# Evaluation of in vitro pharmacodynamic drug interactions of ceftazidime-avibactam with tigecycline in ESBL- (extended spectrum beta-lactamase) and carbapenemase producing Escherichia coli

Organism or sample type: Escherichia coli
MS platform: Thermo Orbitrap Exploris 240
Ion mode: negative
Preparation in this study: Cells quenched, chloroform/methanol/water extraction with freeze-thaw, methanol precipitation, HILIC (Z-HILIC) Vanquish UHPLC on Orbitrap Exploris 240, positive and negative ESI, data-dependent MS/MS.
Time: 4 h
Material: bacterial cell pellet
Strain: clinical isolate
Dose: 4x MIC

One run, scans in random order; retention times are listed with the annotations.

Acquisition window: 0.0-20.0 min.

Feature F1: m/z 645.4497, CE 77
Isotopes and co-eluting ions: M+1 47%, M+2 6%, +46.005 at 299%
{"peaks": [[78.9591, 87, "O3P-"], [96.9697, 5, "H2O4P-"], [152.9960, 51, "C3H6O5P-"], [227.2017, 5, "C14H27O2-"], [253.2174, 36, "C16H29O2-"], [255.2330, 100, "C16H31O2-"], [391.2260, 5, "C19H36O6P-"]]}
Feature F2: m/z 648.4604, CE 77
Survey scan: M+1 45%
{"peaks": [[78.9592, 17, "O3P-"], [140.0125, 7, "C2H7NO4P-"], [213.1858, 21, "C13H25O2-"], [227.2019, 100, "C14H27O2-"], [241.2177, 42, "C15H29O2-"], [255.2338, 8, "C16H31O2-"]]}
Feature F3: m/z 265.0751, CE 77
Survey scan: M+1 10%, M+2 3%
{"peaks": [[59.0106, 26], [59.0140, 100, "C2H3O2-"], [96.9605, 50, "HO4S-"], [184.1847, 28]]}
Feature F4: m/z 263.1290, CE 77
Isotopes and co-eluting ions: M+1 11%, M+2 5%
{"peaks": [[55.0189, 6, "C3H3O-"], [73.0296, 100, "C3H5O2-"], [92.0267, 7], [134.0370, 6], [163.0771, 9, "C10H11O2-"], [206.0952, 5], [263.1305, 12, "precursor"]]}
Feature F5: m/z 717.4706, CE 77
{"peaks": [[78.9591, 53, "O3P-"], [140.0119, 10], [152.9961, 9, "C3H6O5P-"], [196.0382, 4], [251.2019, 7, "C16H27O2-"], [253.2174, 93, "C16H29O2-"], [255.2330, 47, "C16H31O2-"], [256.2365, 30], [267.2330, 5, "C17H31O2-"], [281.2487, 100, "C18H33O2-"], [282.2520, 85]]}
Feature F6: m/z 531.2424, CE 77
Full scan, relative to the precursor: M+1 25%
{"peaks": [[88.0405, 53, "C3H6NO2-"], [92.0294, 17], [154.0988, 22, "C7H12N3O-"], [198.0889, 36, "C8H12N3O3-"], [207.0777, 18, "C10H11N2O3-"], [216.0989, 45, "C8H14N3O4-"], [235.2746, 18], [442.1892, 22], [513.2369, 29], [531.2414, 100, "precursor"]]}
Feature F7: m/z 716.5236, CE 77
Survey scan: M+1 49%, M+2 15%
{"peaks": [[78.9590, 16, "O3P-"], [253.2164, 7], [255.2329, 38, "C16H31O2-"], [281.2077, 4], [281.2485, 100, "C18H33O2-"]]}
Feature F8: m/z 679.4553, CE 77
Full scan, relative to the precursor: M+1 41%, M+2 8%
{"peaks": [[78.9591, 29, "O3P-"], [152.9960, 14, "C3H6O5P-"], [213.1861, 18, "C13H25O2-"], [227.2018, 100, "C14H27O2-"], [241.2174, 46, "C15H29O2-"], [255.2331, 7, "C16H31O2-"], [679.4554, 5, "precursor"]]}
Feature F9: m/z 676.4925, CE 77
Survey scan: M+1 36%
{"peaks": [[78.9591, 21, "O3P-"], [140.0120, 5, "C2H7NO4P-"], [227.2020, 7, "C14H27O2-"], [241.2175, 100, "C15H29O2-"], [255.2328, 43, "C16H31O2-"]]}
Feature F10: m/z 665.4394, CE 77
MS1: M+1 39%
{"peaks": [[78.9591, 35, "O3P-"], [152.9960, 14, "C3H6O5P-"], [171.0065, 5, "C3H8O6P-"], [199.1705, 65, "C12H23O2-"], [213.1866, 4, "C13H25O2-"], [227.2018, 100, "C14H27O2-"], [255.2330, 33, "C16H31O2-"], [665.4399, 5, "precursor"]]}
Feature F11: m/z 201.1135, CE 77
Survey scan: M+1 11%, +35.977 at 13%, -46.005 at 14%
{"peaks": [[57.0347, 9, "C3H5O-"], [65.0147, 4], [97.0664, 15, "C6H9O-"], [123.0816, 8, "C8H11O- (loss of C2H6O3)"], [125.0974, 100, "C8H13O- (loss of C2H4O3)"], [201.1137, 7, "precursor"]]}
Feature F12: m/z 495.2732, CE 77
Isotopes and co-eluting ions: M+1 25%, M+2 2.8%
{"peaks": [[78.9592, 10, "O3P-"], [152.9961, 9, "C3H6O5P-"], [267.2332, 100, "C17H31O2-"]]}
Feature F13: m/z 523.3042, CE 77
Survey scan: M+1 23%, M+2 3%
{"peaks": [[78.9592, 16, "O3P-"], [152.9961, 10, "C3H6O5P-"], [295.2645, 100, "C19H35O2-"]]}
Feature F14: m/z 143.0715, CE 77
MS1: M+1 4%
{"peaks": [[57.0346, 22, "C3H5O- (loss of C4H6O2)"], [59.0142, 26, "C2H3O2- (loss of C5H8O)"], [71.0505, 28, "C4H7O- (loss of C3H4O2)"], [99.0817, 93, "C6H11O- (loss of CO2)"], [143.0712, 100, "precursor"]]}

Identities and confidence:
F1 (645.4497): PA 16:0_16:1, C35H67O8P, [M-H]-; phosphatidic acid by its class-specific fragments. Chain lengths come from the fragments; sn-positions and double-bond positions are open. Elutes at 1.56 min.
F2 (648.4604): [M-H]- of PE 14:0_15:0, C34H68NO8P (rule-based lipid annotation). The spectrum gives chain length, not branching or attachment site. Elutes at 1.04 min.
F3 (265.0751): Composition C10H17O6S-; not identified further. Elutes at 17.57 min.
F4 (263.1290): C15H19O4-; most likely C15H20O4 as [M-H]-. No structure assigned. Elutes at 1.41 min.
F5 (717.4706): Composition C38H70O10P-; not identified further. Likely class: Glycerophospholipids. Elutes at 1.57 min.
F6 (531.2424): C21H35N6O10-; most likely C21H36N6O10 as [M-H]-. No structure assigned. Likely class: Carboxylic acids and derivatives. Elutes at 13.38 min.
Possible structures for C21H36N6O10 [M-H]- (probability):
- 0.18 CC(N)C(=O)NC(CCC(=O)NC(CCCC(N)C(=O)O)C(=O)NC(C)C(=O)NC(C)C(=O)O)C(=O)O
- 0.82 other
F7 (716.5236): C39H75NO8P-; most likely C39H76NO8P as [M-H]-. No structure assigned. Likely class: Glycerophospholipids. Confidence 0.98. Elutes at 11.97 min.
F8 (679.4553): [M-H]- of PG 14:0_15:0, C35H69O10P (rule-based lipid annotation). Elutes at 1.53 min.
F9 (676.4925): [M-H]- of PE 15:0_16:0, C36H72NO8P (rule-based lipid annotation). Elutes at 1.92 min.
F10 (665.4394): phosphatidylglycerol (or its isomer BMP); PG 14:0_14:0; C34H67O10P; [M-H]-. Elutes at 1.54 min.
F11 (201.1135): Composition C10H17O4-; not identified further. Confidence 1.00. Elutes at 1.46 min.
F12 (495.2732): Lipid: LPG 17:1 (C23H45O9P, [M-H]-). Double-bond position and branching are not determined. Elutes at 1.59 min.
F13 (523.3042): [M-H]- of LPG 19:1, C25H49O9P (rule-based lipid annotation). Elutes at 1.60 min.
F14 (143.0715): C7H11O3-; most likely C7H12O3 as [M-H]-. No structure assigned. Elutes at 2.10 min.
Possible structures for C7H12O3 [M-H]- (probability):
- 0.13 7-oxoheptanoic acid, O=CCCCCCC(=O)O
- 0.08 3-hydroxyhept-2-enoic acid, CCCCC(O)=CC(=O)O
- 0.79 other
